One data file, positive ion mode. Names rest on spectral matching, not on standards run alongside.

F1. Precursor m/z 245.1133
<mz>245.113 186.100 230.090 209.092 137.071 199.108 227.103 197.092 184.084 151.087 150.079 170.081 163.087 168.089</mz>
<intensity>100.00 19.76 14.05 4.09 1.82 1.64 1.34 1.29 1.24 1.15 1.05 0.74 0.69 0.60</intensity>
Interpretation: Composition C10H17N2O5+; not identified further. Likely class: Carboxylic acids and derivatives. Elutes at 0.8 min.
Annotated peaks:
- 137.071 = C7H9N2O+
- 151.087 = C8H11N2O+ loss of C2H6O4
- 197.092 = C9H13N2O3+ loss of CH4O2
- 199.108 = C9H15N2O3+ loss of CH2O2
- 209.092 = C10H13N2O3+ loss of 2 H2O
- 227.103 = C10H15N2O4+ loss of H2O
- 230.090 = C9H14N2O5+•
- 245.113 = C10H17N2O5+ precursor

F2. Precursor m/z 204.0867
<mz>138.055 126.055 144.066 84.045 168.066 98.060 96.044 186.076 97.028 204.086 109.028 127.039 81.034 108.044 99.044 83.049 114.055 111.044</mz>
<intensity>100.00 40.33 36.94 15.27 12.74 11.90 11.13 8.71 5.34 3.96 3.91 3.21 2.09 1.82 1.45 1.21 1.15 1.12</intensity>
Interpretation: Composition C8H14NO5+; not identified further. Possibly formed in the source. Elutes at 0.8 min.
Annotated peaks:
- 84.045 = C4H6NO+
- 96.044 = C5H6NO+
- 97.028 = C5H5O2+
- 98.060 = C5H8NO+
- 126.055 = C6H8NO2+ loss of C2H6O3
- 138.055 = C7H8NO2+ loss of CH6O3
- 144.066 = C6H10NO3+ loss of C2H4O2
- 168.066 = C8H10NO3+ loss of 2 H2O
- 186.076 = C8H12NO4+ loss of H2O
- 204.086 = C8H14NO5+ precursor

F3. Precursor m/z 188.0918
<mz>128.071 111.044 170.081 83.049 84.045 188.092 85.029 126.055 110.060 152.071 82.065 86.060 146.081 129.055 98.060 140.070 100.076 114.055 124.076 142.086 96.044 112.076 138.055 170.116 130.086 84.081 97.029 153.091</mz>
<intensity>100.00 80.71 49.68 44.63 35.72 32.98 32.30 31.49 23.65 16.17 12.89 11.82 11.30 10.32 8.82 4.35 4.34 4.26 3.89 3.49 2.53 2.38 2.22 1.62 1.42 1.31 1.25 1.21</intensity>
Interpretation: Composition C8H14NO4+; not identified further. Elutes at 0.9 min.
Annotated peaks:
- 82.065 = C5H8N+
- 83.049 = C5H7O+
- 84.045 = C4H6NO+
- 85.029 = C4H5O2+
- 86.060 = C4H8NO+
- 98.060 = C5H8NO+ loss of C3H6O3
- 100.076 = C5H10NO+ loss of C3H4O3
- 110.060 = C6H8NO+ loss of C2H6O3
- 111.044 = C6H7O2+ loss of C2H7NO2
- 114.055 = C5H8NO2+ loss of C3H6O2
- 126.055 = C6H8NO2+ loss of C2H6O2
- 128.071 = C6H10NO2+ loss of C2H4O2
- 129.055 = C6H9O3+ loss of C2H5NO
- 140.070 = C7H10NO2+ loss of CH4O2
- 146.081 = C6H12NO3+ loss of C2H2O
- 152.071 = C8H10NO2+ loss of 2 H2O
- 170.081 = C8H12NO3+ loss of H2O
- 188.092 = C8H14NO4+ precursor

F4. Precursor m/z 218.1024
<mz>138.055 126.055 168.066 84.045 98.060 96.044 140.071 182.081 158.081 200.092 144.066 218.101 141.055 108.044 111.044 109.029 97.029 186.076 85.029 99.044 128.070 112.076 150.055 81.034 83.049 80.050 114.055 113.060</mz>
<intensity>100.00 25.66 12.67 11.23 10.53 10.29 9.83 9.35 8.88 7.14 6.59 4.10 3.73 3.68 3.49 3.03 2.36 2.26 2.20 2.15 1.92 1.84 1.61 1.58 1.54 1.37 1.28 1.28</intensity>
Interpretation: Composition C9H16NO5+; not identified further. Elutes at 0.9 min.
Annotated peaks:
- 84.045 = C4H6NO+
- 96.044 = C5H6NO+
- 98.060 = C5H8NO+
- 126.055 = C6H8NO2+ loss of C3H8O3
- 138.055 = C7H8NO2+ loss of C2H8O3
- 140.071 = C7H10NO2+ loss of C2H6O3
- 144.066 = C6H10NO3+ loss of C3H6O2
- 158.081 = C7H12NO3+ loss of C2H4O2
- 168.066 = C8H10NO3+ loss of CH6O2
- 182.081 = C9H12NO3+ loss of 2 H2O
- 200.092 = C9H14NO4+ loss of H2O
- 218.101 = C9H16NO5+ precursor

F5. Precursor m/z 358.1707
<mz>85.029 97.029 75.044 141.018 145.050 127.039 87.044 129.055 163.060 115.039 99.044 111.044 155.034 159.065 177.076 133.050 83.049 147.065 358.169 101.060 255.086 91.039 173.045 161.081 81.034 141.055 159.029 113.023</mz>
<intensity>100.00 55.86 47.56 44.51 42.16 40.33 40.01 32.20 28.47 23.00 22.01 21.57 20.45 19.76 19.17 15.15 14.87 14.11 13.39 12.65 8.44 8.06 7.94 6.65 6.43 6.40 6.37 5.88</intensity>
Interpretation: C13H28NO10+; most likely C13H24O10 as [M+NH4]+. No structure assigned. Likely class: Organooxygen compounds. Elutes at 0.9 min.
Annotated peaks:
- 75.044 = C3H7O2+
- 81.034 = C5H5O+
- 83.049 = C5H7O+
- 85.029 = C4H5O2+
- 87.044 = C4H7O2+
- 91.039 = C3H7O3+
- 97.029 = C5H5O2+
- 99.044 = C5H7O2+
- 101.060 = C5H9O2+
- 111.044 = C6H7O2+
- 113.023 = C5H5O3+
- 115.039 = C5H7O3+
- 127.039 = C6H7O3+
- 129.055 = C6H9O3+
- 133.050 = C5H9O4+
- 141.018 = C6H5O4+
- 141.055 = C7H9O3+
- 145.050 = C6H9O4+
- 147.065 = C6H11O4+
- 155.034 = C7H7O4+
- 159.029 = C6H7O5+
- 159.065 = C7H11O4+
- 161.081 = C7H13O4+
- 163.060 = C6H11O5+
- 173.045 = C7H9O5+
- 177.076 = C7H13O5+
- 255.086 = C12H15O6+
- 358.169 = C13H28NO10+ precursor

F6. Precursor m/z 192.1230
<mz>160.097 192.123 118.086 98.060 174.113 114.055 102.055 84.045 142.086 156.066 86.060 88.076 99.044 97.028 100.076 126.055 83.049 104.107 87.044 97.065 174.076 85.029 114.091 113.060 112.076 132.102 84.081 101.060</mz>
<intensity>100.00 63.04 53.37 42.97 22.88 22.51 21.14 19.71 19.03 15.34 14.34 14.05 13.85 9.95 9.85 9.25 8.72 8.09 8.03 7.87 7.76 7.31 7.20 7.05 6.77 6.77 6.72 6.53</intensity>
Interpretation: Composition C8H18NO4+; not identified further. Elutes at 0.9 min.
Annotated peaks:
- 83.049 = C5H7O+
- 84.045 = C4H6NO+
- 84.081 = C5H10N+
- 85.029 = C4H5O2+
- 86.060 = C4H8NO+
- 87.044 = C4H7O2+
- 88.076 = C4H10NO+
- 97.028 = C5H5O2+ loss of C3H13NO2
- 97.065 = C6H9O+ loss of C2H9NO3
- 98.060 = C5H8NO+ loss of C3H10O3
- 99.044 = C5H7O2+ loss of C3H11NO2
- 100.076 = C5H10NO+ loss of C3H8O3
- 101.060 = C5H9O2+ loss of C3H9NO2
- 102.055 = C4H8NO2+ loss of C4H10O2
- 104.107 = C5H14NO+ loss of C3H4O3
- 112.076 = C6H10NO+ loss of C2H8O3
- 113.060 = C6H9O2+ loss of C2H9NO2
- 114.055 = C5H8NO2+ loss of C3H10O2
- 114.091 = C6H12NO+ loss of C2H6O3
- 118.086 = C5H12NO2+ loss of C3H6O2
- 126.055 = C6H8NO2+ loss of C2H10O2
- 132.102 = C6H14NO2+ loss of C2H4O2
- 142.086 = C7H12NO2+ loss of CH6O2
- 160.097 = C7H14NO3+ loss of CH4O
- 174.113 = C8H16NO3+ loss of H2O
- 192.123 = C8H18NO4+ precursor

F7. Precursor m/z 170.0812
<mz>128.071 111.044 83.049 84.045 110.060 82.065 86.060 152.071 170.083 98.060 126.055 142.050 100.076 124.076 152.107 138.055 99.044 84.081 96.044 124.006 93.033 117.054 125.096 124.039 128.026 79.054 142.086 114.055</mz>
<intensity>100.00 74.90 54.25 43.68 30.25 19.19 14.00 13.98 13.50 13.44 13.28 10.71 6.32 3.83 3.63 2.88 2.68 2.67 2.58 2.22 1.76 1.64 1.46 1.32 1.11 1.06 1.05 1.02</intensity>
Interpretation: Composition C8H12NO3+; not identified further. Elutes at 0.9 min.
Annotated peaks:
- 82.065 = C5H8N+ loss of C3H4O3
- 83.049 = C5H7O+ loss of C3H5NO2
- 84.045 = C4H6NO+ loss of C4H6O2
- 86.060 = C4H8NO+ loss of C4H4O2
- 98.060 = C5H8NO+ loss of C3H4O2
- 100.076 = C5H10NO+ loss of C3H2O2
- 110.060 = C6H8NO+ loss of C2H4O2
- 111.044 = C6H7O2+ loss of C2H5NO
- 126.055 = C6H8NO2+ loss of C2H4O
- 128.071 = C6H10NO2+ loss of C2H2O
- 142.050 = C6H8NO3+ loss of C2H4
- 152.071 = C8H10NO2+ loss of H2O
- 170.083 = C8H12NO3+ precursor

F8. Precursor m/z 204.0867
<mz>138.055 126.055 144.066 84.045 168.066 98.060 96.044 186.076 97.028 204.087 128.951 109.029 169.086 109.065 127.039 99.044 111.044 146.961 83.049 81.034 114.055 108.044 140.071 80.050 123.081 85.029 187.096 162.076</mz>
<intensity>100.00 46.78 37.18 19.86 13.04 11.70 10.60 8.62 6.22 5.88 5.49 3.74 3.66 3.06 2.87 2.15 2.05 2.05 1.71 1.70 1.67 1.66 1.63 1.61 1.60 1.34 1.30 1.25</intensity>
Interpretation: Composition C8H14NO5+; not identified further. Likely class: Organooxygen compounds. Possibly formed in the source. Elutes at 0.9 min.
Annotated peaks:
- 84.045 = C4H6NO+
- 96.044 = C5H6NO+
- 97.028 = C5H5O2+
- 98.060 = C5H8NO+
- 126.055 = C6H8NO2+ loss of C2H6O3
- 138.055 = C7H8NO2+ loss of CH6O3
- 144.066 = C6H10NO3+ loss of C2H4O2
- 168.066 = C8H10NO3+ loss of 2 H2O
- 186.076 = C8H12NO4+ loss of H2O
- 204.087 = C8H14NO5+ precursor

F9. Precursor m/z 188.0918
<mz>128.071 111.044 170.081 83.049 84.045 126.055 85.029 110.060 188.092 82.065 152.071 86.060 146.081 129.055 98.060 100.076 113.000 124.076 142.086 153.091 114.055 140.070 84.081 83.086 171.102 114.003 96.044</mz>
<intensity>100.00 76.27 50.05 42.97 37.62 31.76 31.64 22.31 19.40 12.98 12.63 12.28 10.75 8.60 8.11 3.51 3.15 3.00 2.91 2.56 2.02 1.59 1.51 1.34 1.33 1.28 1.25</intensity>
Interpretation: Composition C8H14NO4+; not identified further. Elutes at 0.9 min.
Annotated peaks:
- 82.065 = C5H8N+
- 83.049 = C5H7O+
- 84.045 = C4H6NO+
- 85.029 = C4H5O2+
- 86.060 = C4H8NO+
- 98.060 = C5H8NO+ loss of C3H6O3
- 110.060 = C6H8NO+ loss of C2H6O3
- 111.044 = C6H7O2+ loss of C2H7NO2
- 126.055 = C6H8NO2+ loss of C2H6O2
- 128.071 = C6H10NO2+ loss of C2H4O2
- 129.055 = C6H9O3+ loss of C2H5NO
- 146.081 = C6H12NO3+ loss of C2H2O
- 152.071 = C8H10NO2+ loss of 2 H2O
- 170.081 = C8H12NO3+ loss of H2O
- 188.092 = C8H14NO4+ precursor

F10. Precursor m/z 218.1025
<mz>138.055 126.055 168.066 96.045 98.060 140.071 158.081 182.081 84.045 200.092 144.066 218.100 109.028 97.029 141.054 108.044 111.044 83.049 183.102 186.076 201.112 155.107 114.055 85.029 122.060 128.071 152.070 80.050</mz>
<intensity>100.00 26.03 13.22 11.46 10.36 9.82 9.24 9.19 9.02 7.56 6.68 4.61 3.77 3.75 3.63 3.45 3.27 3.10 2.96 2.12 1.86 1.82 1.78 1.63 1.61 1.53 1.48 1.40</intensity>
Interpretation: Composition C9H16NO5+; not identified further. Likely class: Organooxygen compounds. Elutes at 0.9 min.
Annotated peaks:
- 84.045 = C4H6NO+
- 96.045 = C5H6NO+
- 98.060 = C5H8NO+
- 126.055 = C6H8NO2+ loss of C3H8O3
- 138.055 = C7H8NO2+ loss of C2H8O3
- 140.071 = C7H10NO2+ loss of C2H6O3
- 144.066 = C6H10NO3+ loss of C3H6O2
- 158.081 = C7H12NO3+ loss of C2H4O2
- 168.066 = C8H10NO3+ loss of CH6O2
- 182.081 = C9H12NO3+ loss of 2 H2O
- 200.092 = C9H14NO4+ loss of H2O
- 218.100 = C9H16NO5+ precursor

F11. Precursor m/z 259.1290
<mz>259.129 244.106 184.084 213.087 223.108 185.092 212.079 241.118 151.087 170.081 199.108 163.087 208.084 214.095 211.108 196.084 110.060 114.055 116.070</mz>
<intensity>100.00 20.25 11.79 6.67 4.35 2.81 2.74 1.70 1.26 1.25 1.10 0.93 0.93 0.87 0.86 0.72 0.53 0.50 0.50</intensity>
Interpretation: C11H19N2O5+; most likely C11H18N2O5 as [M+H]+. No structure assigned. Elutes at 1.0 min.
Ranked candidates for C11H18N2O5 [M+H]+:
- aplysiapalythine C, CN=C1CC(O)(CO)CC(NCC(=O)O)=C1OC (29%)
- COC1=C(NC=C(O)CO)CC(O)(CO)CC1=N (in silico) (6%)
- none of these (65%)
Annotated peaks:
- 151.087 = C8H11N2O+
- 163.087 = C9H11N2O+ loss of C2H8O4
- 170.081 = C8H12NO3+ loss of C3H7NO2
- 184.084 = C8H12N2O3+•
- 185.092 = C8H13N2O3+ loss of C3H6O2
- 199.108 = C9H15N2O3+ loss of C2H4O2
- 211.108 = C10H15N2O3+ loss of CH4O2
- 212.079 = C9H12N2O4+•
- 213.087 = C9H13N2O4+ loss of C2H6O
- 223.108 = C11H15N2O3+ loss of 2 H2O
- 241.118 = C11H17N2O4+ loss of H2O
- 244.106 = C10H16N2O5+•
- 259.129 = C11H19N2O5+ precursor

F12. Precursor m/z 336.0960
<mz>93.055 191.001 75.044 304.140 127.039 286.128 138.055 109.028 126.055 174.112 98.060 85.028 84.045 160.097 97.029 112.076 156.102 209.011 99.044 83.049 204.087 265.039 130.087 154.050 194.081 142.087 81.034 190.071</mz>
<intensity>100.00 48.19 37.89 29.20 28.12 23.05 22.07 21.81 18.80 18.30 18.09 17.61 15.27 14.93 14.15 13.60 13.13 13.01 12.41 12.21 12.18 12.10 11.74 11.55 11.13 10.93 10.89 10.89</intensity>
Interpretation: Composition C9H22NO10S+; not identified further. Elutes at 1.0 min.
Annotated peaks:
- 75.044 = C3H7O2+
- 81.034 = C5H5O+
- 83.049 = C5H7O+
- 85.028 = C4H5O2+
- 93.055 = C3H9O3+
- 97.029 = C5H5O2+
- 99.044 = C5H7O2+
- 109.028 = C6H5O2+
- 127.039 = C6H7O3+
- 154.050 = C7H8NO3+
- 156.102 = C8H14NO2+
- 160.097 = C7H14NO3+
- 174.112 = C8H16NO3+
- 190.071 = C7H12NO5+
- 191.001 = C6H7O5S+
- 204.087 = C8H14NO5+
- 209.011 = C6H9O6S+
- 265.039 = C9H13O7S+ loss of H9NO3

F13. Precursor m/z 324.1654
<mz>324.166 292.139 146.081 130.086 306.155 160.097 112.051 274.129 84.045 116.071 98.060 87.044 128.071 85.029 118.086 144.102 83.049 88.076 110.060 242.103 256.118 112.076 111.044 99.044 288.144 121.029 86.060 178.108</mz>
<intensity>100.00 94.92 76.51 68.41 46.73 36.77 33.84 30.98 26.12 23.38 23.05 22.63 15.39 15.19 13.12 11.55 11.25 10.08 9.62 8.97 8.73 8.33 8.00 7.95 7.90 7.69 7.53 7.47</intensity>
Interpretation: Composition C13H26NO8+; not identified further. Likely class: Organooxygen compounds. Elutes at 1.0 min.
Annotated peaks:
- 83.049 = C5H7O+
- 84.045 = C4H6NO+
- 85.029 = C4H5O2+
- 86.060 = C4H8NO+
- 87.044 = C4H7O2+
- 88.076 = C4H10NO+
- 98.060 = C5H8NO+
- 99.044 = C5H7O2+
- 110.060 = C6H8NO+
- 111.044 = C6H7O2+
- 112.076 = C6H10NO+
- 116.071 = C5H10NO2+
- 118.086 = C5H12NO2+
- 121.029 = C7H5O2+
- 128.071 = C6H10NO2+
- 130.086 = C6H12NO2+
- 144.102 = C7H14NO2+
- 146.081 = C6H12NO3+
- 160.097 = C7H14NO3+
- 178.108 = C7H16NO4+
- 242.103 = C11H16NO5+ loss of C2H10O3
- 256.118 = C12H18NO5+ loss of CH8O3
- 274.129 = C12H20NO6+ loss of CH6O2
- 288.144 = C13H22NO6+ loss of 2 H2O
- 292.139 = C12H22NO7+ loss of CH4O
- 306.155 = C13H24NO7+ loss of H2O
- 324.166 = C13H26NO8+ precursor

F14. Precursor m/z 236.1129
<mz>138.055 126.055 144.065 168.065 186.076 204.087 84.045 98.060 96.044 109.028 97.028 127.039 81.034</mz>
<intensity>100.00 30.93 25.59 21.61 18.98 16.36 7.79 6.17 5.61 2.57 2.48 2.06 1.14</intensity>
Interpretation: Putatively Methyl 2-acetamido-2-deoxy-beta-D-glucopyranoside (C9H17NO6, [M+H]+): COC1OC(CO)C(O)C(O)C1NC(C)=O. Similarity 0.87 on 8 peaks. Elutes at 1.0 min.
Annotated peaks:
- 84.045 = C4H6NO+
- 96.044 = C5H6NO+
- 126.055 = C6H8NO2+
- 138.055 = C7H8NO2+ loss of C2H10O4
- 144.065 = C6H10NO3+ loss of C3H8O3
- 168.065 = C8H10NO3+ loss of CH8O3
- 186.076 = C8H12NO4+ loss of CH6O2
- 204.087 = C8H14NO5+ HexNAc oxonium

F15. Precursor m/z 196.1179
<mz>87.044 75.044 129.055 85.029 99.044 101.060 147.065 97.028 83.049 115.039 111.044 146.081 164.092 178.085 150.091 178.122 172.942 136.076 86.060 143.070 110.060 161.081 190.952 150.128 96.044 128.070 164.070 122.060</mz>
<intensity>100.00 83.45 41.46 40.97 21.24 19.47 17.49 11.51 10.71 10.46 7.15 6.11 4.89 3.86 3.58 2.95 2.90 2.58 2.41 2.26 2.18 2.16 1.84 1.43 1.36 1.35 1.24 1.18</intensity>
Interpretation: Composition C7H18NO5+; not identified further. Elutes at 1.1 min.
Annotated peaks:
- 75.044 = C3H7O2+
- 83.049 = C5H7O+
- 85.029 = C4H5O2+
- 87.044 = C4H7O2+
- 97.028 = C5H5O2+ loss of C2H13NO3
- 99.044 = C5H7O2+ loss of C2H11NO3
- 101.060 = C5H9O2+ loss of C2H9NO3
- 111.044 = C6H7O2+ loss of CH11NO3
- 115.039 = C5H7O3+ loss of C2H11NO2
- 129.055 = C6H9O3+ loss of CH9NO2
- 147.065 = C6H11O4+ loss of CH7NO
- 164.092 = C6H14NO4+ loss of CH4O

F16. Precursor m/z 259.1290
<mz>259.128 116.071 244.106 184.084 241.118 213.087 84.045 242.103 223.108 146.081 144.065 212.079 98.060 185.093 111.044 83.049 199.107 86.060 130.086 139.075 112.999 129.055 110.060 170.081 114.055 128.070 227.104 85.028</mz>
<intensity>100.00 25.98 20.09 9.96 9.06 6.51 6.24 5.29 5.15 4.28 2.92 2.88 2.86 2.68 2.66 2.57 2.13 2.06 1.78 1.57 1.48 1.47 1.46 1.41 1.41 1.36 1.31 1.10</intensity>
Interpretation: C11H19N2O5+; most likely C11H18N2O5 as [M+H]+. No structure assigned. Elutes at 1.1 min.
Annotated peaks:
- 83.049 = C5H7O+
- 84.045 = C4H6NO+
- 85.028 = C4H5O2+
- 86.060 = C4H8NO+
- 98.060 = C5H8NO+
- 110.060 = C6H8NO+
- 111.044 = C6H7O2+
- 114.055 = C5H8NO2+
- 116.071 = C5H10NO2+
- 128.070 = C6H10NO2+
- 129.055 = C6H9O3+
- 130.086 = C6H12NO2+
- 139.075 = C8H11O2+
- 144.065 = C6H10NO3+
- 146.081 = C6H12NO3+
- 170.081 = C8H12NO3+ loss of C3H7NO2
- 184.084 = C8H12N2O3+•
- 185.093 = C8H13N2O3+ loss of C3H6O2
- 199.107 = C9H15N2O3+ loss of C2H4O2
- 212.079 = C9H12N2O4+•
- 213.087 = C9H13N2O4+ loss of C2H6O
- 223.108 = C11H15N2O3+ loss of 2 H2O
- 227.104 = C10H15N2O4+ loss of CH4O
- 241.118 = C11H17N2O4+ loss of H2O
- 242.103 = C11H16NO5+ loss of NH3
- 244.106 = C10H16N2O5+•
- 259.128 = C11H19N2O5+ precursor

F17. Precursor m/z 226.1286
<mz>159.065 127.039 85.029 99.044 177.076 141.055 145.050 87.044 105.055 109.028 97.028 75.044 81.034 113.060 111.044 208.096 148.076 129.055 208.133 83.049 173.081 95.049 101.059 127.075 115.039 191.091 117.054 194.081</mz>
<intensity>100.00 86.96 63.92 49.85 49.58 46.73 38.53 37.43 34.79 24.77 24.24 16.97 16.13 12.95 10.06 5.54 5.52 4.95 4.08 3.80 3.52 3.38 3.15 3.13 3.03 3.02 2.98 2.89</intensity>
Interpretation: C8H20NO6+; most likely C8H16O6 as [M+NH4]+. No structure assigned. Elutes at 1.1 min.
Annotated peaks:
- 75.044 = C3H7O2+
- 81.034 = C5H5O+
- 85.029 = C4H5O2+
- 87.044 = C4H7O2+
- 97.028 = C5H5O2+
- 99.044 = C5H7O2+
- 105.055 = C4H9O3+
- 109.028 = C6H5O2+
- 111.044 = C6H7O2+
- 113.060 = C6H9O2+
- 127.039 = C6H7O3+ loss of C2H13NO3
- 129.055 = C6H9O3+ loss of C2H11NO3
- 141.055 = C7H9O3+ loss of CH11NO3
- 145.050 = C6H9O4+ loss of C2H11NO2
- 159.065 = C7H11O4+ loss of CH9NO2
- 177.076 = C7H13O5+ loss of CH7NO

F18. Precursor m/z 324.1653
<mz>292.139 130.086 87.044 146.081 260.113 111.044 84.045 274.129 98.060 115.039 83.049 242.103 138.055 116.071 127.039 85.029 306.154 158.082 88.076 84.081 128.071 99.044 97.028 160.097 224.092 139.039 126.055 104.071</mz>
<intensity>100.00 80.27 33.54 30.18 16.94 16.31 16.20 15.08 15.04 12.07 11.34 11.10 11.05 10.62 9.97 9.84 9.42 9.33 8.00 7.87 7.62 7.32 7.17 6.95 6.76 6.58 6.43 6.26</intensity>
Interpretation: Composition C13H26NO8+; not identified further. Elutes at 1.1 min.
Annotated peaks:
- 83.049 = C5H7O+
- 84.045 = C4H6NO+
- 84.081 = C5H10N+
- 85.029 = C4H5O2+
- 87.044 = C4H7O2+
- 88.076 = C4H10NO+
- 97.028 = C5H5O2+
- 98.060 = C5H8NO+
- 99.044 = C5H7O2+
- 104.071 = C4H10NO2+
- 111.044 = C6H7O2+
- 115.039 = C5H7O3+
- 116.071 = C5H10NO2+
- 126.055 = C6H8NO2+
- 127.039 = C6H7O3+
- 128.071 = C6H10NO2+
- 130.086 = C6H12NO2+
- 138.055 = C7H8NO2+
- 139.039 = C7H7O3+
- 146.081 = C6H12NO3+
- 158.082 = C7H12NO3+
- 160.097 = C7H14NO3+
- 224.092 = C11H14NO4+
- 242.103 = C11H16NO5+ loss of C2H10O3
- 260.113 = C11H18NO6+ loss of C2H8O2
- 274.129 = C12H20NO6+ loss of CH6O2
- 292.139 = C12H22NO7+ loss of CH4O
- 306.154 = C13H24NO7+ loss of H2O

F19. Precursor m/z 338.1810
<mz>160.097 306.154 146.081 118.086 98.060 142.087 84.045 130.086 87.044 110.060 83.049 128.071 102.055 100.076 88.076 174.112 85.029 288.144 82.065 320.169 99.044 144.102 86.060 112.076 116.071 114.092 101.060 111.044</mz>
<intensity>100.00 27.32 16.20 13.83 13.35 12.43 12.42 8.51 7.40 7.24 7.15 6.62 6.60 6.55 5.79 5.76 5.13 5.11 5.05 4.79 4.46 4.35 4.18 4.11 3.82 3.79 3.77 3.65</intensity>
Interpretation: Composition C14H28NO8+; not identified further. Elutes at 1.1 min.
Annotated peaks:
- 82.065 = C5H8N+
- 83.049 = C5H7O+
- 84.045 = C4H6NO+
- 85.029 = C4H5O2+
- 86.060 = C4H8NO+
- 87.044 = C4H7O2+
- 88.076 = C4H10NO+
- 98.060 = C5H8NO+
- 99.044 = C5H7O2+
- 100.076 = C5H10NO+
- 102.055 = C4H8NO2+
- 110.060 = C6H8NO+
- 112.076 = C6H10NO+
- 118.086 = C5H12NO2+
- 128.071 = C6H10NO2+
- 130.086 = C6H12NO2+
- 142.087 = C7H12NO2+
- 144.102 = C7H14NO2+
- 146.081 = C6H12NO3+
- 160.097 = C7H14NO3+
- 174.112 = C8H16NO3+
- 288.144 = C13H22NO6+ loss of CH6O2
- 306.154 = C13H24NO7+ loss of CH4O

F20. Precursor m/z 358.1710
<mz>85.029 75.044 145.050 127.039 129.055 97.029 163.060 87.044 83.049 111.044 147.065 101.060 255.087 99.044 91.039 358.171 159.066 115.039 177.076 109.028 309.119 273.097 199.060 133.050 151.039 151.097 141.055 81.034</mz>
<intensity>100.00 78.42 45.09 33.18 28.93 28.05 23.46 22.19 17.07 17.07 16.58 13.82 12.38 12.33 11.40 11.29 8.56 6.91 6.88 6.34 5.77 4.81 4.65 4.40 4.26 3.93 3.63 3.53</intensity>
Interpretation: C13H28NO10+; most likely C13H24O10 as [M+NH4]+. No structure assigned. Likely class: Organooxygen compounds. Elutes at 1.2 min.
Annotated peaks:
- 75.044 = C3H7O2+
- 83.049 = C5H7O+
- 85.029 = C4H5O2+
- 87.044 = C4H7O2+
- 91.039 = C3H7O3+
- 97.029 = C5H5O2+
- 99.044 = C5H7O2+
- 101.060 = C5H9O2+
- 109.028 = C6H5O2+
- 111.044 = C6H7O2+
- 115.039 = C5H7O3+
- 127.039 = C6H7O3+
- 129.055 = C6H9O3+
- 133.050 = C5H9O4+
- 145.050 = C6H9O4+
- 147.065 = C6H11O4+
- 151.039 = C8H7O3+
- 159.066 = C7H11O4+
- 163.060 = C6H11O5+
- 177.076 = C7H13O5+
- 255.087 = C12H15O6+
- 273.097 = C12H17O7+ loss of CH11NO3
- 358.171 = C13H28NO10+ precursor

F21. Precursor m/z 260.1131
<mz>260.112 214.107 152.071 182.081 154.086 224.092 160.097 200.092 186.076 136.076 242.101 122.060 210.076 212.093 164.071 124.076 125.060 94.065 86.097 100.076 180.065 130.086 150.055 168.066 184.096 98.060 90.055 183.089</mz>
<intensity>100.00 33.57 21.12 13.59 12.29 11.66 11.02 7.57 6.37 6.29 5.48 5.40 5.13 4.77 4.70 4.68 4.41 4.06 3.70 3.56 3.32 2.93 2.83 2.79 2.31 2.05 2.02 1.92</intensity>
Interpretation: C11H18NO6+; most likely C11H17NO6 as [M+H]+. No structure assigned. Likely class: Carboxylic acids and derivatives. Elutes at 1.2 min.
Annotated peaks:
- 86.097 = C5H12N+
- 90.055 = C3H8NO2+
- 94.065 = C6H8N+
- 98.060 = C5H8NO+
- 100.076 = C5H10NO+
- 122.060 = C7H8NO+
- 124.076 = C7H10NO+
- 125.060 = C7H9O2+
- 130.086 = C6H12NO2+
- 136.076 = C8H10NO+
- 150.055 = C8H8NO2+
- 152.071 = C8H10NO2+
- 154.086 = C8H12NO2+
- 160.097 = C7H14NO3+
- 164.071 = C9H10NO2+ loss of C2H8O4
- 168.066 = C8H10NO3+ loss of C3H8O3
- 180.065 = C9H10NO3+ loss of C2H8O3
- 182.081 = C9H12NO3+ loss of C2H6O3
- 184.096 = C9H14NO3+ loss of C2H4O3
- 186.076 = C8H12NO4+ loss of C3H6O2
- 200.092 = C9H14NO4+ loss of C2H4O2
- 210.076 = C10H12NO4+ loss of CH6O2
- 212.093 = C10H14NO4+ loss of CH4O2
- 214.107 = C10H16NO4+ loss of CH2O2
- 224.092 = C11H14NO4+ loss of 2 H2O
- 260.112 = C11H18NO6+ precursor

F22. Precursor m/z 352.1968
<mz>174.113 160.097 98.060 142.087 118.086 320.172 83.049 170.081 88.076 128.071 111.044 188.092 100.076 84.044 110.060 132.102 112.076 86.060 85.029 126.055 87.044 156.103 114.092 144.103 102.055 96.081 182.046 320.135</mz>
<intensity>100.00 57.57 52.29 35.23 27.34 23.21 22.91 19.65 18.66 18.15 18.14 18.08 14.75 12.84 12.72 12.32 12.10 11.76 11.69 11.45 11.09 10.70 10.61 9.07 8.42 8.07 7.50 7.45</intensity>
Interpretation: C15H30NO8+; most likely C15H29NO8 as [M+H]+. No structure assigned. Elutes at 1.2 min.
Annotated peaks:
- 83.049 = C5H7O+
- 84.044 = C4H6NO+
- 85.029 = C4H5O2+
- 86.060 = C4H8NO+
- 87.044 = C4H7O2+
- 88.076 = C4H10NO+
- 96.081 = C6H10N+
- 98.060 = C5H8NO+
- 100.076 = C5H10NO+
- 102.055 = C4H8NO2+
- 110.060 = C6H8NO+
- 111.044 = C6H7O2+
- 112.076 = C6H10NO+
- 114.092 = C6H12NO+
- 118.086 = C5H12NO2+
- 126.055 = C6H8NO2+
- 128.071 = C6H10NO2+
- 132.102 = C6H14NO2+
- 142.087 = C7H12NO2+
- 144.103 = C7H14NO2+
- 156.103 = C8H14NO2+
- 160.097 = C7H14NO3+
- 170.081 = C8H12NO3+
- 174.113 = C8H16NO3+
- 182.046 = C8H8NO4+
- 188.092 = C8H14NO4+
- 320.172 = C14H26NO7+ loss of CH4O

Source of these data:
Source given for the study: environmental samples
Preparation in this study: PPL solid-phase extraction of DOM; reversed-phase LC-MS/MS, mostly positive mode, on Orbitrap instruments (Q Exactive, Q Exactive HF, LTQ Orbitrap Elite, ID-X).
Sample metadata: method: laboratory 1; material: algae extract 15% in marine DOM; extract: PPL solid-phase extraction
Dataset: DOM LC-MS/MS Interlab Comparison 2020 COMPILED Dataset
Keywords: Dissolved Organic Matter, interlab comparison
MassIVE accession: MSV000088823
